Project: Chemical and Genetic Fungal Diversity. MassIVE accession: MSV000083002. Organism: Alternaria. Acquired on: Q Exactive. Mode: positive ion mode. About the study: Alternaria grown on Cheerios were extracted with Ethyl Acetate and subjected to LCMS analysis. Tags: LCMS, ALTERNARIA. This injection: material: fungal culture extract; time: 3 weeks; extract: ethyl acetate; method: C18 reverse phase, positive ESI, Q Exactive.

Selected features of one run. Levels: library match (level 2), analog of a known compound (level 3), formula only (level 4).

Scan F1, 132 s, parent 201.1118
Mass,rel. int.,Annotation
79.054,35,C6H7+ (C4H10O4 lost)
93.070,32,C7H9+ (C3H8O4 lost)
109.101,18,C8H13+ (C2H4O4 lost)
119.085,29,C9H11+ (CH6O4 lost)
121.101,25,C9H13+ (CH4O4 lost)
137.096,33,C9H13O+ (CH2O2 + H2O lost)
147.080,27,C10H11O+ (3 H2O lost)
165.091,100,C10H13O2+ (2 H2O lost)
183.101,70,C10H15O3+ (H2O lost)
201.112,67,C10H17O4+ (precursor)
C10H17O4+; most likely C10H16O4 as [M+H]+. No structure assigned.

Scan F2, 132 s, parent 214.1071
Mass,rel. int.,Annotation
79.054,38,C6H7+ (C4H9NO4 lost)
95.049,79,C6H7O+ (C4H9NO3 lost)
107.049,100,C7H7O+ (C3H9NO3 lost)
119.049,48,C8H7O+ (C2H9NO3 lost)
123.044,25,C7H7O2+ (C3H9NO2 lost)
123.080,14,C8H11O+ (C2H5NO3 lost)
133.065,15,C9H9O+ (CH7NO3 lost)
135.044,31,C8H7O2+ (C2H9NO2 lost)
172.097,18,C8H14NO3+ (C2H2O lost)
179.070,18,C10H11O3+ (H2O + NH3 lost)
Ion formula C10H16NO4+; adduct and structure open.

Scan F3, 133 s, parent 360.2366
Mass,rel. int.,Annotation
76.076,9,C3H10NO+
81.070,7,C6H9+
84.081,4,C5H10N+
116.107,100,C6H14NO+
123.117,24,C9H15+
142.123,4,C8H16NO+
145.049,5,C6H9O4+
216.123,7,C10H18NO4+ (C8H16O2 lost)
360.237,69,C18H34NO6+ (precursor)
C18H34NO6+; most likely C18H33NO6 as [M+H]+. No structure assigned.

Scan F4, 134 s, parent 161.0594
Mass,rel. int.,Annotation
79.054,6,C6H7+ (C4H2O2 lost)
91.054,5,C7H7+ (C3H2O2 lost)
105.070,70,C8H9+ (C2O2 lost)
106.073,4,
115.054,8,C9H7+ (CH2O2 lost)
117.070,4,C9H9+ (CO2 lost)
119.049,12,C8H7O+ (C2H2O lost)
133.065,56,C9H9O+ (CO lost)
134.068,4,
161.059,100,C10H9O2+ (precursor)
Ion formula C10H9O2+; adduct and structure open.

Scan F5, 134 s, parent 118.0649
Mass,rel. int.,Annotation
53.039,7,C4H5+ (C4H3N lost)
65.039,5,C5H5+ (C3H3N lost)
91.054,100,C7H7+ (HCN lost)
95.049,15,
118.065,49,C8H8N+ (precursor)
Ion formula C8H8N+; adduct and structure open.

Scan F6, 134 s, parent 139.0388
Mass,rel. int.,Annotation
65.039,8,C5H5+ (C2H2O3 lost)
67.054,5,C5H7+ (C2O3 lost)
93.033,10,C6H5O+ (CH2O2 lost)
95.049,7,C6H7O+ (CO2 lost)
97.028,5,C5H5O2+ (C2H2O lost)
120.044,6,
120.052,11,
121.028,100,C7H5O2+ (H2O lost)
122.031,7,
139.039,14,C7H7O3+ (precursor)
Ion formula C7H7O3+; adduct and structure open.

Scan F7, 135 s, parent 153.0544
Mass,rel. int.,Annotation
79.054,93,C6H7+ (C2H2O3 lost)
95.049,8,C6H7O+ (C2H2O2 lost)
107.049,100,C7H7O+ (CH2O2 lost)
108.052,5,
109.028,4,C6H5O2+ (C2H4O lost)
135.044,22,C8H7O2+ (H2O lost)
C8H9O3+; most likely C8H8O3 as [M+H]+. No structure assigned.
Chance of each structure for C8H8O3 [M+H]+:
6,8a-dihydro-4aH-pyrano[3,2-b]pyran-2-one, O=C1C=CC2OCC=CC2O1, p=6%
CC1OC1C=C1C=CC(=O)O1 (in silico), p=6%
5-[(E)-4-hydroxybut-2-enylidene]furan-2-one, O=C1C=CC(=CC=CCO)O1, p=3%
other, p=85%

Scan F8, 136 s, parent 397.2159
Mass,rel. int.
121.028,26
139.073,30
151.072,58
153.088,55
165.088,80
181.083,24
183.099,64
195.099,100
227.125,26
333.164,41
Unknown.

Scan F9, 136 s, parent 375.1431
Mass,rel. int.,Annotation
79.054,24,C6H7+
95.049,100,C6H7O+
105.070,47,C8H9+
107.049,24,C7H7O+
119.049,70,C8H7O+
123.080,21,C8H11O+
133.065,42,C9H9O+
135.044,30,C8H7O2+
161.059,83,C10H9O2+
179.070,30,C10H11O3+ (C10H12O4 lost)
Best ion formula, uncertain: C20H23O7+.

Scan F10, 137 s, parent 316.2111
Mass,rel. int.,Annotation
62.060,5,C2H8NO+
81.070,5,C6H9+
102.091,100,C5H12NO+
123.117,22,C9H15+ (C7H15NO5 lost)
316.211,72,C16H30NO5+ (precursor)
C16H30NO5+; most likely C16H29NO5 as [M+H]+. No structure assigned. Likely class: Fatty Acyls.
Chance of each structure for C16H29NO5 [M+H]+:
COC(=O)CCC(=O)OCCN1C(C)(C)CC(O)CC1(C)C, p=11%
CC1(C)CC(OC(=O)CCCC(=O)O)CC(C)(C)N1CCO (in silico), p=3%
COC(=O)CCC(=O)OC1CC(C)(C)N(CCO)C(C)(C)C1 (in silico), p=3%
other, p=83%

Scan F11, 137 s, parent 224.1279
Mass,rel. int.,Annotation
81.070,16,C6H9+ (C6H9NO3 lost)
119.085,24,C9H11+ (C3H7NO3 lost)
123.080,17,C8H11O+ (C4H7NO2 lost)
137.096,14,C9H13O+ (C3H5NO2 lost)
141.091,13,C8H13O2+ (C4H5NO lost)
164.107,19,C10H14NO+ (C2H4O2 lost)
165.091,32,C10H13O2+ (C2H5NO lost)
182.117,40,C10H16NO2+ (C2H2O lost)
183.102,11,C10H15O3+ (C2H3N lost)
224.128,100,C12H18NO3+ (precursor)
Ion formula C12H18NO3+; adduct and structure open.

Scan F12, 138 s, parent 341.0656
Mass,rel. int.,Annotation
121.026,5,C5H6NaO2+
143.985,3,
144.993,19,C3H6NaO3S+ (C10H12O4 lost)
170.000,7,
201.052,2,C10H10NaO3+ (C3H8O4S lost)
219.062,47,C10H12NaO4+ (C3H6O3S lost)
220.066,3,
268.037,7,C10H13NaO5S+•
341.066,100,C13H18NaO7S+ (precursor)
C13H18NaO7S+; most likely C13H18O7S as [M+Na]+. No structure assigned.

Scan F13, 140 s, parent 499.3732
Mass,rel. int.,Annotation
84.081,7,C5H10N+
102.091,46,C5H12NO+
116.107,95,C6H14NO+
123.117,14,C9H15+
142.122,5,C8H16NO+
184.169,13,C11H22NO+
198.185,5,C12H24NO+
302.195,9,C15H28NO5+ (C12H23NO lost)
399.284,4,C21H39N2O5+ (C6H12O lost)
499.373,100,C27H51N2O6+ (precursor)
C27H51N2O6+; most likely C27H50N2O6 as [M+H]+. No structure assigned.

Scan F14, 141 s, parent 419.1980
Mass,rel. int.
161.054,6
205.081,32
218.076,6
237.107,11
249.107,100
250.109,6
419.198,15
Unknown.

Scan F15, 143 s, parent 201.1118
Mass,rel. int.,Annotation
79.054,34,C6H7+ (C4H10O4 lost)
93.070,34,C7H9+ (C3H8O4 lost)
119.085,36,C9H11+ (CH6O4 lost)
121.101,24,C9H13+ (CH4O4 lost)
125.023,22,
137.096,34,C9H13O+ (CH2O2 + H2O lost)
147.080,29,C10H11O+ (3 H2O lost)
165.091,100,C10H13O2+ (2 H2O lost)
183.101,65,C10H15O3+ (H2O lost)
201.112,63,C10H17O4+ (precursor)
Ion formula C10H17O4+; adduct and structure open.

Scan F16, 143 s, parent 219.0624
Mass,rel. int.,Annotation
105.070,21,C8H9+ (C2H3NaO4 lost)
125.060,18,C7H9O2+ (C3H3NaO2 lost)
133.065,31,C9H9O+ (CH3NaO3 lost)
139.072,21,
143.070,96,C7H11O3+ (C3HNaO lost)
151.073,25,
161.059,27,C10H9O2+ (H3NaO2 lost)
177.054,16,C10H9O3+ (H3NaO lost)
179.070,34,C10H11O3+ (HNaO lost)
219.063,100,C10H12NaO4+ (precursor)
C10H12NaO4+; most likely C10H12O4 as [M+Na]+. No structure assigned.

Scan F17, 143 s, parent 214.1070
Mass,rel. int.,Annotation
79.054,38,C6H7+ (C4H9NO4 lost)
95.049,73,C6H7O+ (C4H9NO3 lost)
105.070,14,C8H9+ (C2H7NO4 lost)
107.049,100,C7H7O+ (C3H9NO3 lost)
119.049,46,C8H7O+ (C2H9NO3 lost)
123.044,25,C7H7O2+ (C3H9NO2 lost)
133.065,16,C9H9O+ (CH7NO3 lost)
135.044,31,C8H7O2+ (C2H9NO2 lost)
172.096,36,C8H14NO3+ (C2H2O lost)
179.070,19,C10H11O3+ (H2O + NH3 lost)
Ion formula C10H16NO4+; adduct and structure open.

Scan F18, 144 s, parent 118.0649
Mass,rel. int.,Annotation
53.039,7,C4H5+ (C4H3N lost)
65.039,4,C5H5+ (C3H3N lost)
91.054,100,C7H7+ (HCN lost)
95.049,15,
118.065,52,C8H8N+ (precursor)
Ion formula C8H8N+; adduct and structure open.

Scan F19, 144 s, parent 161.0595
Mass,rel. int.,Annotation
79.054,6,C6H7+ (C4H2O2 lost)
91.054,6,C7H7+ (C3H2O2 lost)
103.054,4,C8H7+ (C2H2O2 lost)
105.070,77,C8H9+ (C2O2 lost)
115.054,11,C9H7+ (CH2O2 lost)
117.070,5,C9H9+ (CO2 lost)
119.049,11,C8H7O+ (C2H2O lost)
133.065,65,C9H9O+ (CO lost)
134.068,4,
161.059,100,C10H9O2+ (precursor)
Ion formula C10H9O2+; adduct and structure open.

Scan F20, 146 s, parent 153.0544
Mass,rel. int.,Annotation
79.054,93,C6H7+ (C2H2O3 lost)
95.049,7,C6H7O+ (C2H2O2 lost)
97.065,6,C6H9O+ (C2O2 lost)
107.049,100,C7H7O+ (CH2O2 lost)
108.052,5,
111.044,7,C6H7O2+ (C2H2O lost)
121.028,5,C7H5O2+ (CH4O lost)
125.060,11,C7H9O2+ (CO lost)
135.044,22,C8H7O2+ (H2O lost)
153.054,7,C8H9O3+ (precursor)
Ion formula C8H9O3+; adduct and structure open. May be an in-source fragment.

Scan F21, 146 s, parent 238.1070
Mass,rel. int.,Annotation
60.045,25,C2H6NO+ (C10H10O3 lost)
95.049,46,C6H7O+ (C6H9NO3 lost)
134.060,39,C8H8NO+ (C4H8O3 lost)
135.044,29,C8H7O2+ (C4H9NO2 lost)
138.055,24,C7H8NO2+ (C5H8O2 lost)
152.070,27,C8H10NO2+ (C4H6O2 lost)
161.059,41,C10H9O2+ (C2H7NO2 lost)
178.086,24,C10H12NO2+ (C2H4O2 lost)
179.070,26,C10H11O3+ (C2H5NO lost)
238.107,100,C12H16NO4+ (precursor)
Ion formula C12H16NO4+; adduct and structure open.

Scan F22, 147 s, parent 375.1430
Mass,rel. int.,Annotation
79.054,18,C6H7+
91.054,18,C7H7+
95.049,100,C6H7O+
105.070,41,C8H9+
119.049,72,C8H7O+
123.080,23,C8H11O+
133.065,39,C9H9O+
137.060,20,C8H9O2+
161.060,77,C10H9O2+
179.070,33,C10H11O3+ (C10H12O4 lost)
Best ion formula, uncertain: C20H23O7+.

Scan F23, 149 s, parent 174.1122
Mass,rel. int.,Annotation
86.096,100,C5H12N+ (C3H4O3 lost)
128.107,32,C7H14NO+ (CH2O2 lost)
132.102,39,C6H14NO2+ (C2H2O lost)
147.044,5,
Putatively N-acetyl-l-leucine (C8H15NO3, [M+H]+): CC(=O)NC(CC(C)C)C(=O)O Alternative with the same formula: N-Acetyl-D-allo-isoleucine (CCC(C)C(N=C(C)O)C(=O)O). Class: Carboxylic acids and derivatives.

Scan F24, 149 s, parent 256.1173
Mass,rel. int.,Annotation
60.045,100,C2H6NO+ (C10H12O4 lost)
95.049,29,C6H7O+ (C6H11NO4 lost)
143.094,19,
151.073,19,
163.073,27,
164.107,36,C10H14NO+ (C2H4O4 lost)
177.102,20,
181.085,32,C10H13O3+ (C2H5NO2 lost)
209.080,51,C11H13O4+ (CH5NO lost)
238.106,21,C12H16NO4+ (H2O lost)
Best ion formula, uncertain: C12H18NO5+.

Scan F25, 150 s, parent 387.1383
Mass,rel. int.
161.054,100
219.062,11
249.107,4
No annotation.

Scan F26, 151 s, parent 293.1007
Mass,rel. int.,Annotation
102.091,9,
193.138,16,
202.107,8,
229.086,23,C14H13O3+ (CH2O2 + H2O lost)
239.069,7,C15H11O3+ (3 H2O lost)
251.088,9,
257.080,100,C15H13O4+ (2 H2O lost)
258.084,9,
275.091,38,C15H15O5+ (H2O lost)
293.100,28,C15H17O6+ (precursor)
Tentative: Altenuene (C15H16O6, [M+H]+), COc1cc(O)c2c(c1)C1=CC(O)C(O)CC1(C)OC2=O, or a close isomer. (Organoheterocyclic compounds > Benzopyrans)

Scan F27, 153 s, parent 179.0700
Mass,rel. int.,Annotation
57.034,8,C3H5O+ (C7H6O2 lost)
79.054,5,C6H7+ (C4H4O3 lost)
95.049,58,C6H7O+ (C4H4O2 lost)
105.070,29,C8H9+ (C2H2O3 lost)
119.049,14,C8H7O+ (C2H4O2 lost)
133.065,37,C9H9O+ (CH2O2 lost)
137.060,11,C8H9O2+ (C2H2O lost)
151.075,8,C9H11O2+ (CO lost)
161.059,68,C10H9O2+ (H2O lost)
179.070,100,C10H11O3+ (precursor)
Ion formula C10H11O3+; adduct and structure open.

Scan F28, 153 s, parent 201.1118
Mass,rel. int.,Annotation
69.070,23,C5H9+ (C5H8O4 lost)
79.054,22,C6H7+ (C4H10O4 lost)
93.070,19,C7H9+ (C3H8O4 lost)
113.023,52,C5H5O3+ (C5H12O lost)
119.085,25,C9H11+ (CH6O4 lost)
137.096,21,C9H13O+ (CH2O2 + H2O lost)
147.080,21,C10H11O+ (3 H2O lost)
165.091,62,C10H13O2+ (2 H2O lost)
183.101,100,C10H15O3+ (H2O lost)
201.112,34,C10H17O4+ (precursor)
Ion formula C10H17O4+; adduct and structure open.

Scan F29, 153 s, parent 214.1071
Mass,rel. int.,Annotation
79.054,38,C6H7+ (C4H9NO4 lost)
95.049,78,C6H7O+ (C4H9NO3 lost)
107.049,97,C7H7O+ (C3H9NO3 lost)
119.049,45,C8H7O+ (C2H9NO3 lost)
123.044,25,C7H7O2+ (C3H9NO2 lost)
133.065,19,C9H9O+ (CH7NO3 lost)
135.044,31,C8H7O2+ (C2H9NO2 lost)
172.096,100,C8H14NO3+ (C2H2O lost)
179.070,22,C10H11O3+ (H2O + NH3 lost)
214.107,23,C10H16NO4+ (precursor)
Ion formula C10H16NO4+; adduct and structure open.

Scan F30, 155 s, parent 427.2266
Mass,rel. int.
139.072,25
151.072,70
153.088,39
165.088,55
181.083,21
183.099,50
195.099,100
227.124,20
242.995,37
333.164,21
No confident match or formula.
